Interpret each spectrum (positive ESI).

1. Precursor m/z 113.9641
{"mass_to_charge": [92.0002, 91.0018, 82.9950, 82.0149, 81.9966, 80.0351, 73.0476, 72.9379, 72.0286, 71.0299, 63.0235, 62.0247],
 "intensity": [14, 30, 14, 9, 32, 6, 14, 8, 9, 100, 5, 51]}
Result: No annotation. Retention 11.4 min.

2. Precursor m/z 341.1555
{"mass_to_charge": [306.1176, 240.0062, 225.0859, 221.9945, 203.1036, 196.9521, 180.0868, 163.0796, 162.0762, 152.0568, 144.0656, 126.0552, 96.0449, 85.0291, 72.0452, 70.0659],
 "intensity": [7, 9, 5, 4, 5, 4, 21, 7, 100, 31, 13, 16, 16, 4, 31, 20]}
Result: Likely formula C12H24N2O9 ([M+H]+, ion C12H25N2O9+). Retention 11.7 min.
Fragment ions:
  m/z 70.0659 C4H8N+
  m/z 72.0452 C3H6NO+
  m/z 85.0291 C4H5O2+
  m/z 96.0449 C5H6NO+
  m/z 126.0552 C6H8NO2+
  m/z 144.0656 C6H10NO3+
  m/z 152.0568 C4H10NO5+
  m/z 162.0762 C6H12NO4+
  m/z 180.0868 C6H14NO5+
  m/z 203.1036 C8H15N2O4+
Candidates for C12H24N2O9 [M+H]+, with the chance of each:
  Glycan Chitobiose, NC1C(OC2C(CO)OC(O)C(N)C2O)OC(CO)C(O)C1O, p=30%
  beta-GlcpN-(1->3)-GlcpN, NC1C(OC2C(N)C(O)OC(CO)C2O)OC(CO)C(O)C1O, p=8%
  lactosediamine, NC(C=O)C(O)C(OC1OC(CO)C(O)C(O)C1N)C(O)CO, p=6%
  NC1C(OC2OC(CO)C(O)C(O)C2N)OC(CO)C(O)C1O, p=4%
  NC1C(OC2C(O)CC(N)(O)OC2CO)OC(CO)C(O)C1O, p=4%
  none of these, p=48%

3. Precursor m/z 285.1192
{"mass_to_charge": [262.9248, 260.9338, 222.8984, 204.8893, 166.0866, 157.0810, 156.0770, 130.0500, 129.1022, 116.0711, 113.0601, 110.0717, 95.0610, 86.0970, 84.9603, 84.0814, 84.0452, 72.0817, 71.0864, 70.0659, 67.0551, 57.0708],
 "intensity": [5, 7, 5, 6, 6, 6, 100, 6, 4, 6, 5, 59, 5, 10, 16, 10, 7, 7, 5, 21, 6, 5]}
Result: Likely formula C11H16N4O5 ([M+H]+, ion C11H17N4O5+). Retention 11.9 min.
Fragment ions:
  m/z 57.0708 C4H9+
  m/z 67.0551 C5H7+
  m/z 70.0659 C4H8N+
  m/z 71.0864 C5H11+
  m/z 72.0817 C4H10N+
  m/z 84.0452 C4H6NO+
  m/z 84.0814 C5H10N+
  m/z 86.0970 C5H12N+
  m/z 95.0610 C5H7N2+
  m/z 110.0717 C5H8N3+
  m/z 113.0601 C6H9O2+
  m/z 116.0711 C5H10NO2+
  m/z 129.1022 C6H13N2O+
  m/z 130.0500 C5H8NO3+
  m/z 156.0770 C6H10N3O2+
  m/z 166.0866 C9H12NO2+
Candidates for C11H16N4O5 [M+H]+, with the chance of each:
  gamma-Glu-His, NC(CCC(=O)NC(Cc1cnc[nH]1)C(=O)O)C(=O)O, p=12%
  none of these, p=88%

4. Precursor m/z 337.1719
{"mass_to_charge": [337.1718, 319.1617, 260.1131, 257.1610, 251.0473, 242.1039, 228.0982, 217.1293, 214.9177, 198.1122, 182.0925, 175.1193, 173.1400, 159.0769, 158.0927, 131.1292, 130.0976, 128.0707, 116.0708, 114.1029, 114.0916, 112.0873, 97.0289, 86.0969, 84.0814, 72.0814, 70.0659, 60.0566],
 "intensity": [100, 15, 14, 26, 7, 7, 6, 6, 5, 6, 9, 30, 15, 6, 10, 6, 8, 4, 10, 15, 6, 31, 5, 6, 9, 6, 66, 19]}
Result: Likely formula C12H24N4O7 ([M+H]+, ion C12H25N4O7+). Retention 11.9 min.
Fragment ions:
  m/z 70.0659 C4H8N+
  m/z 72.0814 C4H10N+
  m/z 84.0814 C5H10N+
  m/z 86.0969 C5H12N+
  m/z 97.0289 C5H5O2+
  m/z 112.0873 C5H10N3+
  m/z 114.1029 C5H12N3+
  m/z 116.0708 C5H10NO2+
  m/z 128.0707 C6H10NO2+
  m/z 130.0976 C5H12N3O+
  m/z 131.1292 C5H15N4+
  m/z 158.0927 C6H12N3O2+
  m/z 159.0769 C6H11N2O3+
  m/z 173.1400 C7H17N4O+
  m/z 175.1193 C6H15N4O2+
  m/z 182.0925 C8H12N3O2+
  m/z 217.1293 C8H17N4O3+
  m/z 228.0982 C9H14N3O4+
  m/z 242.1039 C11H16NO5+ (loss of CH9N3O2)
  m/z 257.1610 C11H21N4O3+ (loss of CH4O4)
  m/z 260.1131 C11H18NO6+ (loss of CH7N3O)
  m/z 319.1617 C12H23N4O6+ (loss of H2O)
  m/z 337.1718 precursor
Candidates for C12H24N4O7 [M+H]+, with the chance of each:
  N2-Fructopyranosylarginine, N=C(N)NCCCC(NCC1(O)OCC(O)C(O)C1O)C(=O)O, p=22%
  NC(N)=NCCCC(NCC(=O)C(O)C(O)C(O)CO)C(=O)O, p=9%
  NC(N)=NCCCC(NC1C(O)OC(CO)C(O)C1O)C(=O)O, p=5%
  none of these, p=64%

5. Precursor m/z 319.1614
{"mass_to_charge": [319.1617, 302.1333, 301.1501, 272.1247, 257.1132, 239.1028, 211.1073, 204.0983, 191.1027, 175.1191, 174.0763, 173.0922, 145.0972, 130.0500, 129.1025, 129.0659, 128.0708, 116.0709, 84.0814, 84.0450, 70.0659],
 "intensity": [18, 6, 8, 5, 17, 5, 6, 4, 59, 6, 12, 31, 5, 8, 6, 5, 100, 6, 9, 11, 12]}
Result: Ion formula C12H23N4O6+; adduct and structure open. May be an in-source fragment of scan 4. Retention 12.0 min.
Fragment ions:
  m/z 70.0659 C4H8N+
  m/z 84.0450 C4H6NO+
  m/z 84.0814 C5H10N+
  m/z 116.0709 C5H10NO2+
  m/z 128.0708 C6H10NO2+
  m/z 129.0659 C5H9N2O2+
  m/z 129.1025 C6H13N2O+
  m/z 130.0500 C5H8NO3+
  m/z 145.0972 C6H13N2O2+
  m/z 173.0922 C7H13N2O3+
  m/z 174.0763 C7H12NO4+
  m/z 175.1191 C6H15N4O2+
  m/z 191.1027 C7H15N2O4+
  m/z 204.0983 C7H14N3O4+
  m/z 239.1028 C11H15N2O4+ (loss of CH8N2O2)
  m/z 257.1132 C11H17N2O5+ (loss of CH6N2O)
  m/z 272.1247 C11H18N3O5+ (loss of CH5NO)
  m/z 319.1617 precursor

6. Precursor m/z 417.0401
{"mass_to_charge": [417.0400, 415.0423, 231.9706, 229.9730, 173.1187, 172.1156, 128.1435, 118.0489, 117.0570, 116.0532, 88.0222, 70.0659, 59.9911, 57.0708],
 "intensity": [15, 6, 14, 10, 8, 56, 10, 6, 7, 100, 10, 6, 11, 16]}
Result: Unknown. Retention 12.1 min.

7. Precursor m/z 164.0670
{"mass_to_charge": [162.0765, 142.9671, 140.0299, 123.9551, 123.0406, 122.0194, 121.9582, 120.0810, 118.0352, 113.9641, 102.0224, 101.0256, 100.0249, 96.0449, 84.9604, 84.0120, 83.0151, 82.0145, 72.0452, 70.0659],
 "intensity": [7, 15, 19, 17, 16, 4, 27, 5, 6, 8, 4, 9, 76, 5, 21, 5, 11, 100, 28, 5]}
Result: No annotation. Retention 12.2 min.

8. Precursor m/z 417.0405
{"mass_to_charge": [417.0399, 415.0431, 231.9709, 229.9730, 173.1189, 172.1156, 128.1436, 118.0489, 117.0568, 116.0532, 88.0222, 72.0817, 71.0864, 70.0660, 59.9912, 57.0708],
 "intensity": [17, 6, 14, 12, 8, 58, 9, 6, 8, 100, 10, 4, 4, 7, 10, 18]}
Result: Unknown. Retention 12.3 min.

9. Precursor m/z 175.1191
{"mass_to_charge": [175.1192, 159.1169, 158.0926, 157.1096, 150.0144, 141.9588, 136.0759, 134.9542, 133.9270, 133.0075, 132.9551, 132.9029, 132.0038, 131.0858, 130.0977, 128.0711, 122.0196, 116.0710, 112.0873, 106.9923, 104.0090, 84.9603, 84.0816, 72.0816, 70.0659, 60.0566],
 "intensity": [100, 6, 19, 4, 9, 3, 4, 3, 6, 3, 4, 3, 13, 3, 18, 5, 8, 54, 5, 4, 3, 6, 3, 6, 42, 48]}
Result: Likely formula C6H14N4O2 ([M+H]+, ion C6H15N4O2+). Retention 12.4 min.
Fragment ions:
  m/z 70.0659 C4H8N+
  m/z 72.0816 C4H10N+
  m/z 84.0816 C5H10N+ (loss of CH5N3O2)
  m/z 112.0873 C5H10N3+ (loss of CH5NO2)
  m/z 116.0710 C5H10NO2+ (loss of CH5N3)
  m/z 130.0977 C5H12N3O+ (loss of CH3NO)
  m/z 157.1096 C6H13N4O+ (loss of H2O)
  m/z 158.0926 C6H12N3O2+ (loss of NH3)
  m/z 175.1192 precursor
Candidates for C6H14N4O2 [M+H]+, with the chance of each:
  Arginine, NC(N)=NCCCC(N)C(=O)O, p=33%
  none of these, p=67%

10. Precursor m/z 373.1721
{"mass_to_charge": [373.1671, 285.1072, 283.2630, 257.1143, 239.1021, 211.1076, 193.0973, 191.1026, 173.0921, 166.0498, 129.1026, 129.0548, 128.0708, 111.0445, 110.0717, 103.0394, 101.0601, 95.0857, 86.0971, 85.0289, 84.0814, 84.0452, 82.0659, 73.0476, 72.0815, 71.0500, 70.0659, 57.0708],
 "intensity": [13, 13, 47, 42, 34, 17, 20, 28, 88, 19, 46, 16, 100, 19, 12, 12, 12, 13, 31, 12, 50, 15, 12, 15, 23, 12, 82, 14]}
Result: Ion formula C15H25N4O7+; adduct and structure open. This ion alone may not settle the call. Retention 12.4 min.
Fragment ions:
  m/z 57.0708 C4H9+
  m/z 70.0659 C4H8N+
  m/z 71.0500 C4H7O+
  m/z 72.0815 C4H10N+
  m/z 82.0659 C5H8N+
  m/z 84.0452 C4H6NO+
  m/z 84.0814 C5H10N+
  m/z 85.0289 C4H5O2+
  m/z 86.0971 C5H12N+
  m/z 95.0857 C7H11+
  m/z 101.0601 C5H9O2+
  m/z 103.0394 C4H7O3+
  m/z 110.0717 C5H8N3+
  m/z 111.0445 C6H7O2+
  m/z 128.0708 C6H10NO2+
  m/z 129.0548 C6H9O3+
  m/z 129.1026 C6H13N2O+
  m/z 166.0498 C8H8NO3+
  m/z 173.0921 C7H13N2O3+
  m/z 191.1026 C7H15N2O4+
  m/z 193.0973 C10H13N2O2+
  m/z 211.1076 C10H15N2O3+
  m/z 257.1143 C11H17N2O5+

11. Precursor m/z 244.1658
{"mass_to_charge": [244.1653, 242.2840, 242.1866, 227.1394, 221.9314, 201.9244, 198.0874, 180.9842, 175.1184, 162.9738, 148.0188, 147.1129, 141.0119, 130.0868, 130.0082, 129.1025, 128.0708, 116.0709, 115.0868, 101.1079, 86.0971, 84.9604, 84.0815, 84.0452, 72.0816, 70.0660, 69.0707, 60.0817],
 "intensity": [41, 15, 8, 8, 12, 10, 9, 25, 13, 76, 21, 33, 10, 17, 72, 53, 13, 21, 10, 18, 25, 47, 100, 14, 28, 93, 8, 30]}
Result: Likely formula C11H21N3O3 ([M+H]+, ion C11H22N3O3+). Retention 12.5 min.
Fragment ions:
  m/z 60.0817 C3H10N+
  m/z 69.0707 C5H9+
  m/z 70.0660 C4H8N+
  m/z 72.0816 C4H10N+
  m/z 84.0452 C4H6NO+
  m/z 84.0815 C5H10N+
  m/z 86.0971 C5H12N+
  m/z 101.1079 C5H13N2+
  m/z 115.0868 C5H11N2O+
  m/z 116.0709 C5H10NO2+
  m/z 128.0708 C6H10NO2+
  m/z 129.1025 C6H13N2O+
  m/z 130.0868 C6H12NO2+
  m/z 147.1129 C6H15N2O2+ (loss of C5H7NO)
  m/z 227.1394 C11H19N2O3+ (loss of NH3)
  m/z 244.1653 precursor

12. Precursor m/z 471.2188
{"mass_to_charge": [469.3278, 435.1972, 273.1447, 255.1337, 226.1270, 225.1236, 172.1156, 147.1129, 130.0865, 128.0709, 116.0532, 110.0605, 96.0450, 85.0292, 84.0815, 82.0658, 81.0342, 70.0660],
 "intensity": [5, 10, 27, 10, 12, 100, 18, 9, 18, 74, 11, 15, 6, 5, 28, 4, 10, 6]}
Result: Ion formula C18H35N2O12+; adduct and structure open. Retention 12.5 min.
Fragment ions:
  m/z 70.0660 C4H8N+
  m/z 81.0342 C5H5O+
  m/z 82.0658 C5H8N+
  m/z 84.0815 C5H10N+
  m/z 85.0292 C4H5O2+
  m/z 96.0450 C5H6NO+
  m/z 110.0605 C6H8NO+
  m/z 128.0709 C6H10NO2+
  m/z 130.0865 C6H12NO2+
  m/z 147.1129 C6H15N2O2+
  m/z 225.1236 C11H17N2O3+
  m/z 273.1447 C12H21N2O5+

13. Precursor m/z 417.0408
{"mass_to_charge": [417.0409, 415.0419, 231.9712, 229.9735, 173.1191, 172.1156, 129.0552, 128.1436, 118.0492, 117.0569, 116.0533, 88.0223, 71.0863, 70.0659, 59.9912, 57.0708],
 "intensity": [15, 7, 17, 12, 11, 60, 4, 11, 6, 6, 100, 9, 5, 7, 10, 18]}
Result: Unassigned. Retention 12.5 min.

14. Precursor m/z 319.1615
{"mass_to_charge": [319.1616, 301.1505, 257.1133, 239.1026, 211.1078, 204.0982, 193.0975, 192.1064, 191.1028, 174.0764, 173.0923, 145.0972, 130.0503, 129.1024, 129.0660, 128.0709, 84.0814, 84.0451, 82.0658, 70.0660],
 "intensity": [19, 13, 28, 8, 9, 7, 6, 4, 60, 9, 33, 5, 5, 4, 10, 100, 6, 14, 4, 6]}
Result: Likely formula C12H22N4O6 ([M+H]+, ion C12H23N4O6+). Retention 12.6 min.
Fragment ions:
  m/z 70.0660 C4H8N+
  m/z 82.0658 C5H8N+
  m/z 84.0451 C4H6NO+
  m/z 84.0814 C5H10N+
  m/z 128.0709 C6H10NO2+
  m/z 129.0660 C5H9N2O2+
  m/z 129.1024 C6H13N2O+
  m/z 130.0503 C5H8NO3+
  m/z 145.0972 C6H13N2O2+
  m/z 173.0923 C7H13N2O3+
  m/z 174.0764 C7H12NO4+
  m/z 191.1028 C7H15N2O4+
  m/z 193.0975 C10H13N2O2+
  m/z 204.0982 C7H14N3O4+
  m/z 211.1078 C10H15N2O3+
  m/z 239.1026 C11H15N2O4+ (loss of CH8N2O2)
  m/z 257.1133 C11H17N2O5+ (loss of CH6N2O)
  m/z 319.1616 precursor
Candidates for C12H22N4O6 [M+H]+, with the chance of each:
  NC(=O)C(N)CCC(=O)NC(CCCC(N)C(=O)O)C(=O)O, p=56%
  glutamyl-meso-diaminopimelic acid, NC(=O)CCC(N)C(=O)NC(CCCC(N)C(=O)O)C(=O)O, p=7%
  none of these, p=37%

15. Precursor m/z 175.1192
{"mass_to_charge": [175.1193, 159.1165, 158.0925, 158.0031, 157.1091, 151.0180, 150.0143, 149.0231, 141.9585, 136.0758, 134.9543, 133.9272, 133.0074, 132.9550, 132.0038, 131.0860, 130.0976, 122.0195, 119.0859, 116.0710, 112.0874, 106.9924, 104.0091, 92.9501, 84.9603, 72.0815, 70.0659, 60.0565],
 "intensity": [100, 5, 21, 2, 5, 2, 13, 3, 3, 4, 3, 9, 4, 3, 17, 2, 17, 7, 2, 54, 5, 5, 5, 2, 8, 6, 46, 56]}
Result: Likely formula C6H14N4O2 ([M+H]+, ion C6H15N4O2+). Retention 13.0 min.
Fragment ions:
  m/z 70.0659 C4H8N+
  m/z 72.0815 C4H10N+
  m/z 112.0874 C5H10N3+ (loss of CH5NO2)
  m/z 116.0710 C5H10NO2+ (loss of CH5N3)
  m/z 130.0976 C5H12N3O+ (loss of CH3NO)
  m/z 157.1091 C6H13N4O+ (loss of H2O)
  m/z 158.0925 C6H12N3O2+ (loss of NH3)
  m/z 175.1193 precursor
Candidates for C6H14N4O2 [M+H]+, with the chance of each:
  Arginine, NC(N)=NCCCC(N)C(=O)O, p=33%
  none of these, p=67%

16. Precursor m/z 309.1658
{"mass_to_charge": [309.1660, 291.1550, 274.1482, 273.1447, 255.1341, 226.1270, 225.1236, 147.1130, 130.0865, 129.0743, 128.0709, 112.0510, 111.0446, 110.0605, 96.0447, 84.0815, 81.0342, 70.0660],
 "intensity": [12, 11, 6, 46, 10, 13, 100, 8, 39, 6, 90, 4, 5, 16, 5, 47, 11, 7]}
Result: Putatively fructosyl-lysine (C12H24N2O7, [M+H]+): NC(CCCCNCC(=O)C(O)C(O)C(O)CO)C(=O)O A positional isomer or stereoisomer could give the same spectrum. Retention 13.0 min.
Fragment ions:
  m/z 81.0342 C5H5O+
  m/z 84.0815 C5H10N+
  m/z 96.0447 C5H6NO+
  m/z 110.0605 C6H8NO+
  m/z 111.0446 C6H7O2+
  m/z 128.0709 C6H10NO2+
  m/z 130.0865 C6H12NO2+ (*CCCCC(N)C(=O)O)
  m/z 147.1130 C6H15N2O2+ (*NCCCCC(N)C(=O)O)
  m/z 225.1236 C11H17N2O3+ (loss of CH8O4)
  m/z 255.1341 C12H19N2O4+ (loss of 3 H2O)
  m/z 273.1447 C12H21N2O5+ (loss of 2 H2O)
  m/z 309.1660 precursor

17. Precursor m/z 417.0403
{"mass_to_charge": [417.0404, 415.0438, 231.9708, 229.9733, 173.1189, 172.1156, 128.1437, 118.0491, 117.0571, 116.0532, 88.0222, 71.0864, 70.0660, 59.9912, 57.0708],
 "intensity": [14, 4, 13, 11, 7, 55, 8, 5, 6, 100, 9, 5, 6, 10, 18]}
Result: Unknown. Retention 13.1 min.

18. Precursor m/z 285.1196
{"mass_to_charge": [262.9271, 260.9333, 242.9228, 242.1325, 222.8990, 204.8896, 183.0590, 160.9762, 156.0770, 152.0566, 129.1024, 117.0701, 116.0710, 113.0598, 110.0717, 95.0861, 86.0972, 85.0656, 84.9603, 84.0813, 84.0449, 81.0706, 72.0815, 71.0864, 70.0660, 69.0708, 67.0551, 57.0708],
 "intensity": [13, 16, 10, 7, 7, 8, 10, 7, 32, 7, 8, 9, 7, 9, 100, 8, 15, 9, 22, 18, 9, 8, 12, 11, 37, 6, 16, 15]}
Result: Likely formula C11H16N4O5 ([M+H]+, ion C11H17N4O5+). Class: Carboxylic acids and derivatives. Retention 13.2 min.
Fragment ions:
  m/z 57.0708 C4H9+
  m/z 67.0551 C5H7+
  m/z 69.0708 C5H9+
  m/z 70.0660 C4H8N+
  m/z 71.0864 C5H11+
  m/z 72.0815 C4H10N+
  m/z 81.0706 C6H9+
  m/z 84.0449 C4H6NO+
  m/z 84.0813 C5H10N+
  m/z 85.0656 C5H9O+
  m/z 86.0972 C5H12N+
  m/z 95.0861 C7H11+
  m/z 110.0717 C5H8N3+
  m/z 113.0598 C6H9O2+
  m/z 116.0710 C5H10NO2+
  m/z 117.0701 C9H9+
  m/z 129.1024 C6H13N2O+
  m/z 152.0566 C4H10NO5+
  m/z 156.0770 C6H10N3O2+
Candidates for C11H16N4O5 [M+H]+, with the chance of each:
  gamma-Glu-His, NC(CCC(=O)NC(Cc1cnc[nH]1)C(=O)O)C(=O)O, p=12%
  none of these, p=88%

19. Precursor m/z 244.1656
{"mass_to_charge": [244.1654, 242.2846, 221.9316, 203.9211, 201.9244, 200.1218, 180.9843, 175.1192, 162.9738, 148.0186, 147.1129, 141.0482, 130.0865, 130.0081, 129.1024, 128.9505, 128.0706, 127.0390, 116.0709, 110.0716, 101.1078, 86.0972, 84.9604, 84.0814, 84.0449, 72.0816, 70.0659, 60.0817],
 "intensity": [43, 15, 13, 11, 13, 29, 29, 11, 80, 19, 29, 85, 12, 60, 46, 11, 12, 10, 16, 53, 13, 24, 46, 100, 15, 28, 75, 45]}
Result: Likely formula C11H21N3O3 ([M+H]+, ion C11H22N3O3+). Class: Carboxylic acids and derivatives. Retention 13.3 min.
Fragment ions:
  m/z 60.0817 C3H10N+
  m/z 70.0659 C4H8N+
  m/z 72.0816 C4H10N+
  m/z 84.0449 C4H6NO+
  m/z 84.0814 C5H10N+
  m/z 86.0972 C5H12N+
  m/z 101.1078 C5H13N2+
  m/z 110.0716 C5H8N3+
  m/z 116.0709 C5H10NO2+
  m/z 127.0390 C6H7O3+
  m/z 128.0706 C6H10NO2+
  m/z 129.1024 C6H13N2O+
  m/z 130.0865 C6H12NO2+
  m/z 147.1129 C6H15N2O2+ (loss of C5H7NO)
  m/z 244.1654 precursor

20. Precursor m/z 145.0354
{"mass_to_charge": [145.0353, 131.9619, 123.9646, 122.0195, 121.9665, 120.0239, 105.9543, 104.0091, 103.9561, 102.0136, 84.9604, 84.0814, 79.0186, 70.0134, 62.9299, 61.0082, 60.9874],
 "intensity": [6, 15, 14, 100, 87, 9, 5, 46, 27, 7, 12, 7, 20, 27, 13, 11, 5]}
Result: Not annotated. Retention 13.3 min.

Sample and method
Organism: Streptomyces nojiriensis
Mass spectrometer: Q Exactive HF
Study design: Culture extracts of Streptomyces nojiriensis JCM 3382 were profiled by LC-MS/MS and GNPS molecular networking to detect secondary metabolites such as nojirimycin, tambromycins, setomimycin and linearmycins. The three runs are replicate extracts of one strain with no comparison groups.
Run details: material: culture extract; strain: JCM 3382; genotype: wild type; genome: CP071139
Study: LC-MS/MS analaysis of Streptomyces nojiriensis JCM 3382 for secondary metabolite screening
Keywords: Streptomyces nojiriensis JCM 3382, antibiotics, nojirimycin, biosynthetic gene cluster, secondary metabolism, comparative genomics
Accession: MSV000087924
